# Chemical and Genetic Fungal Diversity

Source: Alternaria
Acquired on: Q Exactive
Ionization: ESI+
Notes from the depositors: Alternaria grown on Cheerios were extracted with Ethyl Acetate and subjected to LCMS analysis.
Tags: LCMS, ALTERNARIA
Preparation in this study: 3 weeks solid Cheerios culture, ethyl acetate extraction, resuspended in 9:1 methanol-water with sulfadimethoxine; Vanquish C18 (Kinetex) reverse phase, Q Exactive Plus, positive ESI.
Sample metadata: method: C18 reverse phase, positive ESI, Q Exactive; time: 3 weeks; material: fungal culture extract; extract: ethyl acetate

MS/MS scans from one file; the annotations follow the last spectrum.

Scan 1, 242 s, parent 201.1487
m/z 57.070 ... 15; 67.054 ... 16; 69.070 ... 41 [C5H9+]; 81.070 ... 61 [C6H9+]; 83.086 ... 15; 85.065 ... 34; 93.070 ... 16; 95.086 ... 80 [C7H11+]; 107.086 ... 58 [C8H11+ (C3H10O3 lost)]; 109.065 ... 18; 109.101 ... 244 [C8H13+ (C3H8O3 lost)]; 111.080 ... 17; 113.060 ... 999 [C6H9O2+ (C5H12O lost)]; 114.063 ... 32; 119.086 ... 16; 121.101 ... 20; 123.081 ... 23; 123.117 ... 42; 125.096 ... 27; 127.075 ... 47 [C7H11O2+ (C4H10O lost)]; 137.096 ... 15; 137.133 ... 147 [C10H17+ (CH2O2 + H2O lost)]; 147.117 ... 51; 165.091 ... 34; 165.127 ... 207 [C11H17O+ (2 H2O lost)]; 183.104 ... 18; 183.138 ... 151 [C11H19O2+ (H2O lost)]; 201.148 ... 16 [C11H21O3+ (precursor)].
Scan 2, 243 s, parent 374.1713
m/z 81.070 ... 58 [C6H9+]; 95.049 ... 89 [C6H7O+]; 163.073 ... 167; 170.060 ... 999 [C11H8NO+]; 171.064 ... 82; 177.088 ... 291; 196.112 ... 203 [C14H14N+]; 197.116 ... 54; 207.099 ... 242; 212.107 ... 408 [C14H14NO+]; 214.123 ... 199 [C14H16NO+]; 215.126 ... 47; 231.114 ... 56 [C13H15N2O2+]; 255.113 ... 477 [C15H15N2O2+]; 256.117 ... 47; 261.124 ... 56 [C14H17N2O3+]; 269.136 ... 46; 273.124 ... 272 [C15H17N2O3+]; 277.200 ... 80; 284.129 ... 359 [C17H18NO3+ (C2H6N2O2 lost)]; 294.206 ... 81; 295.210 ... 559; 296.213 ... 83; 313.220 ... 140; 330.134 ... 161 [C18H20NO5+ (CH4N2 lost)]; 339.134 ... 238 [C19H19N2O4+ (H2O + NH3 lost)]; 355.230 ... 105; 357.144 ... 48 [C19H21N2O5+ (NH3 lost)].
Scan 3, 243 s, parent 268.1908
m/z 67.054 ... 81 [C5H7+]; 69.034 ... 277 [C4H5O+]; 69.070 ... 146 [C5H9+]; 81.070 ... 231 [C6H9+]; 86.060 ... 84 [C4H8NO+]; 95.049 ... 116 [C6H7O+]; 95.086 ... 723 [C7H11+]; 107.086 ... 171 [C8H11+]; 109.065 ... 129 [C7H9O+]; 109.101 ... 575 [C8H13+]; 121.101 ... 207; 123.080 ... 185 [C8H11O+]; 123.117 ... 114; 124.076 ... 319 [C7H10NO+]; 135.117 ... 122; 137.096 ... 152 [C9H13O+]; 137.133 ... 415 [C10H17+]; 151.148 ... 773 [C11H19+]; 161.132 ... 165 [C12H17+]; 163.073 ... 321; 165.127 ... 115 [C11H17O+]; 177.088 ... 309; 179.143 ... 999 [C12H19O+ (C3H7NO2 lost)]; 184.097 ... 313 [C9H14NO3+ (C6H12 lost)]; 195.149 ... 174; 223.145 ... 113; 241.155 ... 249; 268.191 ... 527 [C15H26NO3+ (precursor)].
Scan 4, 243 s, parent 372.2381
m/z 81.070 ... 36; 85.065 ... 25; 100.076 ... 36; 101.060 ... 31; 111.044 ... 35; 129.055 ... 49 [C6H9O3+]; 133.101 ... 26; 147.065 ... 60 [C6H11O4+]; 170.060 ... 84 [C11H8NO+]; 171.064 ... 71; 175.112 ... 28; 194.118 ... 28; 196.112 ... 59 [C14H14N+]; 214.123 ... 56; 256.117 ... 31; 258.185 ... 34; 261.124 ... 42; 276.196 ... 168 [C17H26NO2+ (C2H8O4 lost)]; 277.177 ... 49; 294.206 ... 999 [C17H28NO3+ (C2H6O3 lost)]; 295.210 ... 117; 312.217 ... 227 [C17H30NO4+ (C2H4O2 lost)]; 318.206 ... 33; 330.228 ... 31; 336.217 ... 68 [C19H30NO4+ (2 H2O lost)]; 354.227 ... 165 [C19H32NO5+ (H2O lost)]; 355.231 ... 30; 372.238 ... 40 [C19H34NO6+ (precursor)].
Scan 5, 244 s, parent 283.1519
m/z 69.070 ... 372 [C5H9+]; 73.065 ... 85 [C4H9O+]; 81.070 ... 121 [C6H9+]; 83.086 ... 171 [C6H11+]; 86.060 ... 924; 87.044 ... 116 [C4H7O2+]; 93.070 ... 103 [C7H9+]; 95.086 ... 265 [C7H11+]; 97.101 ... 181 [C7H13+]; 104.071 ... 611; 107.086 ... 305 [C8H11+]; 109.101 ... 238 [C8H13+]; 111.080 ... 281 [C7H11O+]; 121.101 ... 296; 123.117 ... 151; 125.096 ... 93 [C8H13O+]; 135.117 ... 155; 137.133 ... 96 [C10H17+]; 149.133 ... 178 [C11H17+]; 153.127 ... 75 [C10H17O+]; 163.148 ... 302 [C12H19+]; 167.143 ... 457 [C11H19O+]; 177.088 ... 999 [C9H14NaO2+]; 181.123 ... 86 [C11H17O2+]; 181.159 ... 239 [C12H21O+]; 207.099 ... 185 [C10H16NaO3+ (C3H8O2 lost)]; 247.169 ... 77; 283.151 ... 811 [C13H24NaO5+ (precursor)].

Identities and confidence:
1 (201.1487): The ion is C11H21O3+.
2 (374.1713): The ion is C19H24N3O5+.
3 (268.1908): The ion is C15H26NO3+.
4 (372.2381): Ion C19H34NO6+, likely [M+H]+ of C19H33NO6; structure open.
5 (283.1519): Ion C13H24NaO5+, likely [M+Na]+ of C13H24O5; structure open. This ion alone may not settle the call.
